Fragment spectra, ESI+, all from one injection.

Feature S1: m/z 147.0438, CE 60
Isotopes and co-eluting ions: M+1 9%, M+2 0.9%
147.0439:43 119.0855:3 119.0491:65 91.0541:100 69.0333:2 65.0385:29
Composition C9H7O2+; not identified further. It comes off at 4.7 min.
Fragment ions: 147.0439: C9H7O2+ precursor | 119.0491: C8H7O+ (CO lost) | 91.0541: C7H7+ (C2O2 lost) | 65.0385: C5H5+ (C4H2O2 lost)

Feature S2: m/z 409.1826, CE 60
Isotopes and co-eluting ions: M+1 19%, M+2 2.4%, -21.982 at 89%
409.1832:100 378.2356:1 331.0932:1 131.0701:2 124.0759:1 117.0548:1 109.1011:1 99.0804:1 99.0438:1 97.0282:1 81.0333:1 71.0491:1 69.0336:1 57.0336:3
Ion C19H30NaO8+, likely [M+Na]+ of C19H30O8; structure open. This ion alone may not settle the call. It comes off at 4.7 min.
Fragment ions: 409.1832: C19H30NaO8+ precursor | 131.0701: C6H11O3+ | 117.0548: C5H9O3+ | 109.1011: C8H13+ | 99.0804: C6H11O+ | 99.0438: C5H7O2+ | 97.0282: C5H5O2+ | 81.0333: C5H5O+ | 71.0491: C4H7O+ | 69.0336: C4H5O+ | 57.0336: C3H5O+

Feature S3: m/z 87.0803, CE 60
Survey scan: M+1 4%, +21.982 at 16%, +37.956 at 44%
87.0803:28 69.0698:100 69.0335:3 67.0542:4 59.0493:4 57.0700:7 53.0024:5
Ion C5H11O+, likely [M+H]+ of C5H10O; structure open. It comes off at 4.7 min.
Chance of each structure for C5H10O [M+H]+: Cyclopentanol, OC1CCCC1: 0.25 | 2-Methyltetrahydrofuran, CC1CCCO1: 0.05 | Isoprenol, C=C(C)CCO: 0.04 | Tetrahydropyran, C1CCOCC1: 0.03 | something else: 0.63
Fragment ions: 87.0803: C5H11O+ precursor | 69.0698: C5H9+ (H2O lost) | 57.0700: C4H9+ (CH2O lost)

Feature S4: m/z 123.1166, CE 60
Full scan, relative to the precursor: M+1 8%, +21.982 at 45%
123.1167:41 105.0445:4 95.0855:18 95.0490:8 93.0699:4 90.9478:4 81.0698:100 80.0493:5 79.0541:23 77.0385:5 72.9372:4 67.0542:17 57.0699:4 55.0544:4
Composition C9H15+; not identified further. May be an in-source fragment. It comes off at 4.7 min.
Fragment ions: 123.1167: C9H15+ precursor | 95.0855: C7H11+ (C2H4 lost) | 93.0699: C7H9+ (C2H6 lost) | 81.0698: C6H9+ (C3H6 lost) | 79.0541: C6H7+ (C3H8 lost) | 67.0542: C5H7+ (C4H8 lost) | 55.0544: C4H7+ (C5H8 lost)

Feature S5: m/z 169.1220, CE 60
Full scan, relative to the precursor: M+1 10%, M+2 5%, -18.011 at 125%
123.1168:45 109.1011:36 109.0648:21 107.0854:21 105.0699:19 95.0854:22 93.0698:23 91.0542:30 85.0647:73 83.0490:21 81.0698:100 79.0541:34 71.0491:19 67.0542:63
Composition C10H17O2+; not identified further. It comes off at 4.8 min.
Fragment ions: 123.1168: C9H15+ (CH2O2 lost) | 109.1011: C8H13+ (C2H4O2 lost) | 109.0648: C7H9O+ (C3H8O lost) | 107.0854: C8H11+ (C2H6O2 lost) | 105.0699: C8H9+ (C2H8O2 lost) | 95.0854: C7H11+ (C3H6O2 lost) | 93.0698: C7H9+ (C3H8O2 lost) | 91.0542: C7H7+ (C3H10O2 lost) | 85.0647: C5H9O+ (C5H8O lost) | 83.0490: C5H7O+ (C5H10O lost) | 81.0698: C6H9+ (C4H8O2 lost) | 79.0541: C6H7+ (C4H10O2 lost) | 71.0491: C4H7O+ (C6H10O lost) | 67.0542: C5H7+ (C5H10O2 lost)

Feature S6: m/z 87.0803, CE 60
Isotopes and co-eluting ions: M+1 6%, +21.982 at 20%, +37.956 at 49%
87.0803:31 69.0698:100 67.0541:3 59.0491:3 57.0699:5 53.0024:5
Ion C5H11O+, likely [M+H]+ of C5H10O; structure open. It comes off at 4.9 min.
Chance of each structure for C5H10O [M+H]+: Cyclopentanol, OC1CCCC1: 0.25 | 2-Methyltetrahydrofuran, CC1CCCO1: 0.05 | Isoprenol, C=C(C)CCO: 0.04 | Tetrahydropyran, C1CCOCC1: 0.03 | something else: 0.63
Fragment ions: 87.0803: C5H11O+ precursor | 69.0698: C5H9+ (H2O lost) | 57.0699: C4H9+ (CH2O lost)

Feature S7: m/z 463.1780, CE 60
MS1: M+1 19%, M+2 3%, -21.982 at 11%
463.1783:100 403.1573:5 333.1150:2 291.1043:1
Ion C18H32NaO12+, likely [M+Na]+ of C18H32O12; structure open. It comes off at 4.9 min.
Fragment ions: 463.1783: C18H32NaO12+ precursor | 403.1573: C16H28NaO10+ (C2H4O2 lost) | 333.1150: C12H22NaO9+ (C6H10O3 lost) | 291.1043: C10H20NaO8+ (C8H12O4 lost)

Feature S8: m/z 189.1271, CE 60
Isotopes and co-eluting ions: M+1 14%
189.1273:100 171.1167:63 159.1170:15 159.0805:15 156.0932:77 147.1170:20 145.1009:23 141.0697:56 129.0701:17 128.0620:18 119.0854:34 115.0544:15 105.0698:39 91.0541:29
Composition C13H17O+; not identified further. It comes off at 4.9 min.
Fragment ions: 189.1273: C13H17O+ precursor | 171.1167: C13H15+ (H2O lost) | 159.1170: C12H15+ (CH2O lost) | 159.0805: C11H11O+ (C2H6 lost) | 156.0932: C12H12+• | 147.1170: C11H15+ (C2H2O lost) | 145.1009: C11H13+ (C2H4O lost) | 141.0697: C11H9+ (C2H8O lost) | 129.0701: C10H9+ (C3H8O lost) | 128.0620: C10H8+• | 119.0854: C9H11+ (C4H6O lost) | 115.0544: C9H7+ (C4H10O lost) | 105.0698: C8H9+ (C5H8O lost) | 91.0541: C7H7+ (C6H10O lost)

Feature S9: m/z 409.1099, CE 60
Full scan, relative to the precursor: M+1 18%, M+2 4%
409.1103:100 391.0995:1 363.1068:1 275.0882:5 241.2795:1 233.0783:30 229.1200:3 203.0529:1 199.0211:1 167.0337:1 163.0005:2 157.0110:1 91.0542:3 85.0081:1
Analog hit: 6-(3-benzoyloxy-2-hydroxypropoxy)-3,4,5-trihydroxyoxane-2-carboxylic acid | O=C(OCC(O)COC1OC(C(=O)O)C(O)C(O)C1O)c1ccccc1 | [M+Na]+ | delta +14.0157 | +CH2. 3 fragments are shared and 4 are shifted. Likely C17H22O10, observed as [M+Na]+. The formula is firmer than the structure. It comes off at 4.9 min.
Fragment ions: 409.1103: C17H22NaO10+ precursor | 391.0995: C17H20NaO9+ (H2O lost) | 275.0882: C13H16NaO5+ (C4H6O5 lost) | 233.0783: C11H14NaO4+ (C6H8O6 lost) | 199.0211: C6H8NaO6+ | 163.0005: C6H4NaO4+ | 157.0110: C4H6NaO5+

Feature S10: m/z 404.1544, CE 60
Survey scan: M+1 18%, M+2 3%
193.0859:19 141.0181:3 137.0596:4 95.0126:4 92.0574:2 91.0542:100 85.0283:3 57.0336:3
Ion C17H26NO10+, likely [M+NH4]+ of C17H22O10; structure open. It comes off at 4.9 min.
Fragment ions: 193.0859: C11H13O3+ | 137.0596: C8H9O2+ | 91.0542: C7H7+

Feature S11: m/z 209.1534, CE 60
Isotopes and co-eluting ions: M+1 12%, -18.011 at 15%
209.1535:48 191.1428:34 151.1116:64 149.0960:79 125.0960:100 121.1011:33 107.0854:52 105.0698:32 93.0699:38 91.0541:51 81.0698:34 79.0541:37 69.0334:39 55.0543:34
Composition C13H21O2+; not identified further. It comes off at 5.0 min.
Fragment ions: 209.1535: C13H21O2+ precursor | 191.1428: C13H19O+ (H2O lost) | 151.1116: C10H15O+ (C3H6O lost) | 149.0960: C10H13O+ (C3H8O lost) | 125.0960: C8H13O+ (C5H8O lost) | 121.1011: C9H13+ (C4H8O2 lost) | 107.0854: C8H11+ (C5H10O2 lost) | 105.0698: C8H9+ (C5H12O2 lost) | 93.0699: C7H9+ (C6H12O2 lost) | 91.0541: C7H7+ (C6H14O2 lost) | 81.0698: C6H9+ (C7H12O2 lost) | 79.0541: C6H7+ (C7H14O2 lost) | 69.0334: C4H5O+ (C9H16O lost) | 55.0543: C4H7+ (C9H14O2 lost)

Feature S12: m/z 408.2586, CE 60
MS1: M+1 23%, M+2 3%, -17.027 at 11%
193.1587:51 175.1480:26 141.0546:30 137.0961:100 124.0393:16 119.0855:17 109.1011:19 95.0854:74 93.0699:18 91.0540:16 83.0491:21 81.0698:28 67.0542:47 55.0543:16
Ion C19H38NO8+, likely [M+NH4]+ of C19H34O8; structure open. It comes off at 5.0 min.
Fragment ions: 193.1587: C13H21O+ | 175.1480: C13H19+ | 141.0546: C7H9O3+ | 137.0961: C9H13O+ | 119.0855: C9H11+ | 109.1011: C8H13+ | 95.0854: C7H11+ | 93.0699: C7H9+ | 91.0540: C7H7+ | 83.0491: C5H7O+ | 81.0698: C6H9+ | 67.0542: C5H7+ | 55.0543: C4H7+

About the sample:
Organism or sample type: Quercus ilex
MS platform: Thermo Q Exactive Orbitrap
Sample metadata: time: day 12; material: leaf; method: positive mode; treatment: control (watered, not inoculated); chromatography: Reversed phase; ACQUITY UPLC BEH C18 (100 x 2.1mm,1.7um)
Study: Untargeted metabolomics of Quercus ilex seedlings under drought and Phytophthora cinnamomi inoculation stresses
